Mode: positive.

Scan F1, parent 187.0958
187.096; 684 C9H15O4+ precursor / 163.940; 303 / 125.096; 353 C8H13O+ (CH2O3 lost) / 123.080; 390 C8H11O+ (CH2O2 + H2O lost) / 119.975; 596 / 113.964; 328 / 111.044; 999 C6H7O2+ (C3H8O2 lost) / 109.101; 592 C8H13+ (CH2O4 lost) / 107.086; 539 C8H11+ (CH4O4 lost) / 101.965; 387 / 101.060; 783 C5H9O2+ (C4H6O2 lost) / 95.086; 435 C7H11+ (C2H4O4 lost) / 83.049; 509 C5H7O+ / 81.070; 326 C6H9+
Annotation: Ion formula C9H15O4+; adduct and structure open. Estimated probability 0.99. It comes off at 7.4 min.

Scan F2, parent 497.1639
297.146; 48 / 281.151; 49 / 279.330; 48 / 187.112; 257 C13H15O+ / 181.050; 62 C9H9O4+ / 167.189; 51 / 151.039; 430 C8H7O3+ / 136.913; 45 / 133.064; 188 C9H9O+ / 123.044; 59 C7H7O2+ / 108.053; 91 / 107.049; 999 C7H7O+ / 86.087; 51 / 72.920; 46
Annotation: Ion C23H29O12+, likely [M+H]+ of C23H28O12; structure open. Likely class: Tannins. Estimated probability 0.95. It comes off at 7.9 min.
Structure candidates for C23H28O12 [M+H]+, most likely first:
  COc1cc(C(=O)OCC2OC(Oc3cc(OC)c(OC)c(OC)c3)C(O)C(O)C2O)ccc1O, p=0.13
  other, p=0.87

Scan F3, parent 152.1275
135.101; 386 C6H15O3+ (NH3 lost) / 125.060; 101 / 117.091; 172 C6H13O2+ (H2O + NH3 lost) / 111.969; 37 / 111.081; 34 / 111.044; 121 / 107.086; 41 / 93.070; 36 / 93.034; 32 / 89.060; 554 C4H9O2+ (C2H9NO lost) / 74.069; 34 / 73.065; 999 C4H9O+ (C2H9NO2 lost) / 65.039; 25 / 59.050; 148 C3H7O+ (C3H11NO2 lost)
Annotation: Ion C6H18NO3+, likely [M+NH4]+ of C6H14O3; structure open. Likely class: Organooxygen compounds. Estimated probability 0.99. It comes off at 7.8 min.
Structure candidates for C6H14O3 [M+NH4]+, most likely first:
  2-(2-Ethoxyethoxy)ethanol, CCOCCOCCO, p=0.50
  other, p=0.50

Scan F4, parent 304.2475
253.881; 54 / 229.786; 28 / 114.091; 235 / 112.120; 36 / 111.117; 999 C8H15+ / 98.960; 26 / 85.066; 26 / 69.070; 853 C5H9+ / 53.016; 26
Annotation: Ion formula C16H34NO4+; adduct and structure open. Likely class: Carboxylic acids and derivatives. Estimated probability 1.00. It comes off at 3.5 min.

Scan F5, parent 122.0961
122.096; 999 C8H12N+ precursor / 114.030; 6 / 107.073; 11 / 105.033; 44 / 105.003; 6 / 104.009; 10 / 95.086; 23 C7H11+ (HCN lost) / 95.049; 31 / 94.065; 9 C6H8N+ (C2H4 lost) / 81.070; 88 C6H9+ (C2H3N lost) / 79.055; 113 C6H7+ (C2H5N lost) / 67.055; 42 C5H7+ (C3H5N lost) / 61.924; 5
Annotation: Ion formula C8H12N+; adduct and structure open. Estimated probability 0.93. It comes off at 2.5 min.

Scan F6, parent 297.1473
297.149; 409 C19H21O3+ precursor / 280.142; 84 / 279.137; 785 C19H19O2+ (H2O lost) / 261.126; 213 C19H17O+ (2 H2O lost) / 251.106; 233 C17H15O2+ (C2H6O lost) / 237.090; 999 C16H13O2+ (C3H8O lost) / 223.075; 433 C15H11O2+ (C4H10O lost) / 213.091; 102 C14H13O2+ (C5H8O lost) / 211.074; 505 C14H11O2+ (C5H10O lost) / 199.075; 342 C13H11O2+ (C6H10O lost) / 149.023; 291 C8H5O3+ / 133.064; 430 C9H9O+ / 107.049; 213 C7H7O+ / 99.081; 235 C6H11O+
Annotation: Ion formula C19H21O3+; adduct and structure open. Estimated probability 1.00. It comes off at 7.9 min.

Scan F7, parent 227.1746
227.175; 896 C12H23N2O2+ precursor / 209.165; 110 C12H21N2O+ (H2O lost) / 163.939; 370 / 149.133; 67 C11H17+ (CH6N2O2 lost) / 149.060; 215 / 141.091; 62 C8H13O2+ (C4H10N2 lost) / 135.116; 84 C10H15+ (C2H8N2O2 lost) / 128.951; 72 / 123.080; 61 C8H11O+ / 114.091; 999 C6H12NO+ / 100.112; 331 C6H14N+ / 95.086; 85 C7H11+ / 83.086; 65 C6H11+ / 69.070; 78 C5H9+
Annotation: Ion formula C12H23N2O2+; adduct and structure open. Estimated probability 0.93. It comes off at 6.9 min.

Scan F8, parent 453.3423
453.342; 573 C24H45N4O4+ precursor / 436.338; 212 / 435.333; 999 C24H43N4O3+ (H2O lost) / 396.479; 34 / 339.275; 39 / 323.250; 42 / 322.247; 767 C18H32N3O2+ / 321.265; 43 C18H33N4O+ / 228.159; 103 C12H22NO3+ / 226.191; 176 C12H24N3O+ / 209.165; 403 C12H21N2O+ / 114.091; 234 C6H12NO+ / 113.934; 40 / 96.081; 112 C6H10N+
Annotation: Ion formula C24H45N4O4+; adduct and structure open. Estimated probability 0.98. It comes off at 7.5 min.

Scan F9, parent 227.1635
209.152; 271 C13H21O2+ (H2O lost) / 191.143; 197 C13H19O+ (2 H2O lost) / 173.133; 163 C13H17+ (3 H2O lost) / 163.940; 510 / 151.111; 514 C10H15O+ (C3H8O2 lost) / 133.101; 172 C10H13+ (C3H10O3 lost) / 127.111; 192 C8H15O+ / 125.096; 225 C8H13O+ / 123.080; 448 C8H11O+ / 121.101; 188 C9H13+ / 114.091; 457 / 109.101; 999 C8H13+ / 99.081; 168 C6H11O+ / 99.044; 158 C5H7O2+
Annotation: Ion C13H23O3+, likely [M+H]+ of C13H22O3; structure open. Estimated probability 0.97. It comes off at 7.7 min.

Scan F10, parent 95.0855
95.086; 999 C7H11+ precursor / 93.070; 102 / 72.919; 47 / 68.050; 75 / 67.055; 703 C5H7+ (C2H4 lost) / 65.039; 61 C5H5+ (C2H6 lost)
Annotation: Ion formula C7H11+; adduct and structure open. Estimated probability 0.99. It comes off at 7.5 min.

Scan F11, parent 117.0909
117.091; 484 C6H13O2+ precursor / 115.055; 99 / 100.113; 225 / 100.076; 77 / 93.037; 110 / 89.079; 418 / 89.060; 779 C4H9O2+ (C2H4 lost) / 88.076; 66 / 75.027; 320 / 73.065; 249 C4H9O+ (C2H4O lost) / 72.081; 88 / 72.045; 350 / 71.069; 72 / 59.050; 999 C3H7O+ (C3H6O lost)
Annotation: Ion formula C6H13O2+; adduct and structure open. May be an in-source fragment. Estimated probability 0.96. It comes off at 8.0 min.

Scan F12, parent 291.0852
207.065; 73 C11H11O4+ (C4H4O2 lost) / 204.239; 35 / 165.055; 148 C9H9O3+ / 164.896; 36 / 148.820; 39 / 147.044; 142 C9H7O2+ / 147.012; 37 / 139.039; 999 C7H7O3+ / 123.044; 405 C7H7O2+ / 95.086; 25 / 86.986; 32 / 72.920; 29
Annotation: Neutral formula C15H14O6 ([M+H]+); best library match epicatechin, SMILES Oc1cc(O)c2c(c1)OC(c1ccc(O)c(O)c1)C(O)C2. Could also be 3`,4,4`,5,7-Pentahydroxyflavan (Oc1cc(O)c2c(c1)OC(c1ccc(O)c(O)c1)CC2O). (Phenylpropanoids and polyketides / Flavonoids). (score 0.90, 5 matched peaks). It comes off at 6.7 min.

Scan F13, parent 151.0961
135.101; 422 / 133.101; 90 / 132.958; 119 / 123.080; 68 / 117.091; 169 / 109.101; 95 / 109.065; 248 / 107.086; 363 / 95.086; 65 / 93.070; 111 / 89.060; 719 C4H9O2+ (C2H6O2 lost) / 81.070; 95 / 73.065; 999 C4H9O+ (C2H6O3 lost) / 59.050; 180 C3H7O+ (C3H8O3 lost)
Annotation: Ion C6H15O4+, likely [M+H]+ of C6H14O4; structure open. Likely class: Organooxygen compounds. Estimated probability 0.97. It comes off at 3.9 min.
Structure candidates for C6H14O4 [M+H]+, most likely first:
  Triethylene glycol, OCCOCCOCCO, p=0.26
  1-ethoxy-2-(2-hydroperoxyethoxy)ethane, CCOCCOCCOO, p=0.13
  other, p=0.61

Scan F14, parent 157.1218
157.122; 263 C9H17O2+ precursor / 139.111; 681 C9H15O+ (H2O lost) / 139.075; 341 / 121.101; 423 C9H13+ (2 H2O lost) / 111.968; 614 / 111.117; 416 C8H15+ (CH2O2 lost) / 111.081; 380 C7H11O+ (C2H6O lost) / 102.092; 281 / 97.101; 387 C7H13+ (C2H4O2 lost) / 97.065; 538 C6H9O+ (C3H8O lost) / 95.086; 353 C7H11+ (C2H6O2 lost) / 93.070; 542 C7H9+ (C2H8O2 lost) / 81.070; 323 C6H9+ (C3H8O2 lost) / 69.070; 999 C5H9+ (C4H8O2 lost)
Annotation: Ion C9H17O2+, likely [M+H]+ of C9H16O2; structure open. Estimated probability 0.98. It comes off at 2.8 min.
Structure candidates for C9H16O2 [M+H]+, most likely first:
  Delta-nonalactone, CCCCC1CCCC(=O)O1, p=0.11
  Hept-trans-2-en-1-yl acetate, CCCCC=CCOC(C)=O, p=0.07
  Allyl hexanoate, C=CCOC(=O)CCCCC, p=0.07
  hex-2-en-1-yl propanoate, CCCC=CCOC(=O)CC, p=0.04
  other, p=0.71

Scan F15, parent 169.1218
169.122; 145 C10H17O2+ precursor / 151.111; 314 C10H15O+ (H2O lost) / 133.927; 174 / 133.101; 277 C10H13+ (2 H2O lost) / 128.951; 135 / 123.117; 444 C9H15+ (CH2O2 lost) / 123.080; 142 C8H11O+ (C2H6O lost) / 109.101; 321 C8H13+ (C2H4O2 lost) / 109.065; 261 C7H9O+ (C3H8O lost) / 107.086; 999 C8H11+ (C2H6O2 lost) / 95.086; 171 C7H11+ (C3H6O2 lost) / 93.070; 338 C7H9+ (C3H8O2 lost) / 81.070; 202 C6H9+ (C4H8O2 lost) / 67.055; 98 C5H7+
Annotation: Ion C10H17O2+, likely [M+H]+ of C10H16O2; structure open. Estimated probability 0.95. It comes off at 3.1 min.

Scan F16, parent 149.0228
149.023; 999 C8H5O3+ precursor / 130.966; 8 / 121.028; 150 C7H5O2+ (CO lost) / 111.044; 6 / 105.033; 7 C7H5O+ (CO2 lost) / 93.034; 8 C6H5O+ (C2O2 lost) / 89.940; 8 / 87.044; 14 / 73.065; 105 / 65.039; 18 C5H5+ (C3O3 lost) / 59.050; 45
Annotation: Ion formula C8H5O3+; adduct and structure open. Estimated probability 1.00. It comes off at 5.7 min.

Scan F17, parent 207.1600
189.163; 29 / 188.915; 98 / 179.000; 164 / 170.904; 25 / 163.005; 21 / 160.990; 83 / 116.963; 72 / 101.060; 23 / 90.948; 197 / 74.069; 24 / 73.065; 999 C4H9O+ / 72.938; 132 / 59.050; 206 C3H7O+
Annotation: Ion C10H23O4+, likely [M+H]+ of C10H22O4; structure open. Likely class: Organooxygen compounds. Estimated probability 0.97. It comes off at 4.5 min.
Structure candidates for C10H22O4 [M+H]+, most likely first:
  COCC(C)OCC(C)OCC(C)O, p=0.42
  2-[2-(2-methoxypropoxy)propoxy]propan-1-ol, COC(C)COC(C)COC(C)CO, p=0.08
  1-[2-(2-methoxypropoxy)propoxy]propan-2-ol, COC(C)COC(C)COCC(C)O, p=0.04
  1-[2-(1-methoxypropan-2-yloxy)propoxy]propan-2-ol, COCC(C)OC(C)COCC(C)O, p=0.03
  1-[1-(2-methoxypropoxy)propan-2-yloxy]propan-2-ol, COC(C)COCC(C)OCC(C)O, p=0.03
  other, p=0.40

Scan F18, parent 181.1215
181.122; 999 C11H17O2+ precursor / 163.940; 261 / 163.148; 130 / 163.133; 144 / 163.112; 228 C11H15O+ (H2O lost) / 135.117; 185 C10H15+ (CH2O2 lost) / 123.080; 164 C8H11O+ (C3H6O lost) / 123.044; 248 C7H7O2+ (C4H10 lost) / 121.101; 198 C9H13+ (C2H4O2 lost) / 111.969; 154 / 107.071; 187 / 105.034; 526 / 89.060; 585 / 79.055; 158 C6H7+
Annotation: Ion formula C11H17O2+; adduct and structure open. Estimated probability 0.99. It comes off at 2.5 min.

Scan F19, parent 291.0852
267.897; 24 / 207.064; 106 C11H11O4+ (C4H4O2 lost) / 179.070; 23 C10H11O3+ / 169.086; 37 / 165.054; 113 C9H9O3+ / 161.059; 33 C10H9O2+ / 151.039; 26 C8H7O3+ / 147.044; 215 C9H7O2+ / 140.042; 29 / 139.039; 999 C7H7O3+ / 123.044; 454 C7H7O2+ / 114.092; 31 / 111.045; 21
Annotation: C15H14O6, seen as [M+H]+. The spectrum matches epicatechin, Oc1cc(O)c2c(c1)OC(c1ccc(O)c(O)c1)C(O)C2 (MSI level 2). The spectrum does not separate it from 3`,4,4`,5,7-Pentahydroxyflavan (Oc1cc(O)c2c(c1)OC(c1ccc(O)c(O)c1)CC2O). Class: Phenylpropanoids and polyketides > Flavonoids. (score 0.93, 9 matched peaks). It comes off at 7.2 min.

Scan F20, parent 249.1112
249.111; 999 C14H17O4+ precursor / 231.100; 139 C14H15O3+ (H2O lost) / 221.117; 37 C13H17O3+ (CO lost) / 216.078; 36 / 204.077; 121 C12H12O3+• / 189.091; 126 C12H13O2+ (C2H4O2 lost) / 187.075; 183 C12H11O2+ (C2H6O2 lost) / 171.080; 60 C12H11O+ (C2H6O3 lost) / 161.096; 388 C11H13O+ (C3H4O3 lost) / 159.080; 339 C11H11O+ (C3H6O3 lost) / 157.064; 35 C11H9O+ (C3H8O3 lost) / 131.085; 119 C10H11+ / 118.078; 117 C9H10+• / 114.091; 287
Annotation: Ion formula C14H17O4+; adduct and structure open. Estimated probability 1.00. It comes off at 7.6 min.

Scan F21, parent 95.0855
95.086; 999 C7H11+ precursor / 93.070; 85 / 90.023; 62 / 68.050; 51 / 67.055; 658 C5H7+ (C2H4 lost) / 65.039; 62 C5H5+ (C2H6 lost) / 64.977; 45
Annotation: Ion formula C7H11+; adduct and structure open. Estimated probability 0.90. It comes off at 4.0 min.

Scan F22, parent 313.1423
279.159; 43 / 177.054; 32 / 150.027; 36 / 149.023; 516 C8H5O3+ / 114.091; 124 / 92.058; 48 / 91.055; 999 C7H7+
Annotation: [M+H]+ of C19H20O4: Benzyl butyl phthalate, CCCCOC(=O)c1ccccc1C(=O)OCc1ccccc1, or an isomer much like it. Likely class: Benzene and substituted derivatives. Estimated probability 0.97. It comes off at 3.0 min.
Structure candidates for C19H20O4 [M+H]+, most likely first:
  Benzyl butyl phthalate, CCCCOC(=O)c1ccccc1C(=O)OCc1ccccc1, p=0.48
  other, p=0.52

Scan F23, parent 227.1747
227.175; 739 C12H23N2O2+ precursor / 181.951; 104 / 163.940; 745 / 151.112; 222 C10H15O+ (C2H8N2O lost) / 149.060; 97 / 128.951; 105 / 123.080; 386 C8H11O+ / 121.101; 211 C9H13+ / 114.091; 999 C6H12NO+ / 113.964; 113 / 100.112; 222 C6H14N+ / 96.081; 92 C6H10N+ / 81.070; 111 C6H9+ / 69.071; 92 C5H9+
Annotation: Ion formula C12H23N2O2+; adduct and structure open. Estimated probability 0.93. It comes off at 7.5 min.

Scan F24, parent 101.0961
83.049; 855 / 74.097; 98 / 74.060; 77 / 72.011; 44 / 71.973; 47 / 59.050; 520 C3H7O+ (C3H6 lost) / 56.058; 55 / 55.055; 999 C4H7+ (C2H6O lost) / 53.039; 57 C4H5+ (C2H8O lost)
Annotation: Ion C6H13O+, likely [M+H]+ of C6H12O; structure open. Estimated probability 0.97. It comes off at 4.4 min.
Structure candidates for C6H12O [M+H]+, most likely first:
  3-Hexen-1-ol, CCC=CCCO, p=0.27
  1-hexen-3-ol, C=CC(O)CCC, p=0.07
  Methyl isobutyl ketone, CC(=O)CC(C)C, p=0.06
  3-Methyl-1-penten-3-ol, C=CC(C)(O)CC, p=0.05
  other, p=0.55

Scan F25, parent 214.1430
214.144; 96 C11H20NO3+ precursor / 196.133; 999 C11H18NO2+ (H2O lost) / 168.138; 326 C10H18NO+ (CH2O2 lost) / 149.961; 96 / 141.000; 130 / 131.930; 155 / 127.111; 274 C8H15O+ (C3H5NO2 lost) / 109.101; 191 C8H13+ / 97.065; 55 C6H9O+ / 95.086; 118 C7H11+ / 95.050; 98 C6H7O+ / 83.086; 49 C6H11+ / 77.039; 46 C6H5+ / 69.071; 52 C5H9+
Annotation: Ion formula C11H20NO3+; adduct and structure open. Estimated probability 1.00. It comes off at 7.9 min.

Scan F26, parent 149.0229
149.023; 999 C8H5O3+ precursor / 121.028; 144 C7H5O2+ (CO lost) / 113.934; 9 / 113.099; 8 / 93.034; 17 C6H5O+ (C2O2 lost) / 87.044; 16 / 79.034; 7 / 73.065; 105 / 65.039; 19 C5H5+ (C3O3 lost) / 59.050; 48
Annotation: Ion formula C8H5O3+; adduct and structure open. Estimated probability 1.00. It comes off at 6.4 min.

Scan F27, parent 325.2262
325.225; 112 C21H29N2O+ precursor / 234.167; 55 / 233.164; 540 C14H21N2O+ (C7H8 lost) / 149.023; 27 / 92.058; 24 / 91.055; 560 C7H7+ benzyl/tropylium / 87.100; 36 / 86.097; 999 C5H12N+ / 84.081; 79 C5H10N+
Annotation: C21H29N2O, seen as [M]+. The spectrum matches Denatonium, CC[N+](CC)(CC(=O)Nc1c(C)cccc1C)Cc1ccccc1 (MSI level 2). Stereochemistry is not determined. Compound class: Organic acids and derivatives / Carboxylic acids and derivatives. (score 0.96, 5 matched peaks). It comes off at 7.7 min.

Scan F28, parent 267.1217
260.806; 55 / 250.117; 84 / 249.111; 999 C14H17O4+ (H2O lost) / 240.093; 55 / 231.100; 89 C14H15O3+ (2 H2O lost) / 221.116; 65 C13H17O3+ (CH2O2 lost) / 195.102; 58 C11H15O3+ (C3H4O2 lost) / 189.091; 68 C12H13O2+ (C2H6O3 lost) / 187.075; 122 C12H11O2+ (C2H8O3 lost) / 161.096; 68 C11H13O+ / 159.080; 194 C11H11O+ / 131.085; 74 C10H11+ / 98.984; 420 / 59.050; 95 C3H7O+
Annotation: Ion C14H19O5+, likely [M+H]+ of C14H18O5; structure open. Estimated probability 0.90. It comes off at 7.4 min.

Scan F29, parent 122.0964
122.096; 999 C8H12N+ precursor / 107.073; 9 / 105.034; 40 / 105.003; 12 / 104.008; 12 / 95.086; 38 C7H11+ (HCN lost) / 95.049; 33 / 94.065; 12 C6H8N+ (C2H4 lost) / 86.993; 19 / 85.946; 13 / 81.070; 95 C6H9+ (C2H3N lost) / 79.055; 110 C6H7+ (C2H5N lost) / 79.018; 11 / 67.055; 17 C5H7+ (C3H5N lost)
Annotation: Ion formula C8H12N+; adduct and structure open. Estimated probability 0.93. It comes off at 3.4 min.

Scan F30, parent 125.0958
125.096; 999 C8H13O+ precursor / 107.951; 103 / 107.086; 392 C8H11+ (H2O lost) / 97.101; 90 C7H13+ (CO lost) / 97.065; 208 C6H9O+ (C2H4 lost) / 97.008; 211 / 89.940; 78 / 84.960; 67 / 83.050; 209 C5H7O+ (C3H6 lost) / 81.070; 195 C6H9+ (C2H4O lost) / 79.055; 305 C6H7+ (C2H6O lost) / 78.997; 276 / 69.070; 97 C5H9+ (C3H4O lost) / 55.055; 65 C4H7+ (C4H6O lost)
Annotation: Ion formula C8H13O+; adduct and structure open. Estimated probability 1.00. It comes off at 7.5 min.

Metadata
Organisms in the study include: Bacteria, Fungi
Acquired on: Q Exactive Plus
Preparation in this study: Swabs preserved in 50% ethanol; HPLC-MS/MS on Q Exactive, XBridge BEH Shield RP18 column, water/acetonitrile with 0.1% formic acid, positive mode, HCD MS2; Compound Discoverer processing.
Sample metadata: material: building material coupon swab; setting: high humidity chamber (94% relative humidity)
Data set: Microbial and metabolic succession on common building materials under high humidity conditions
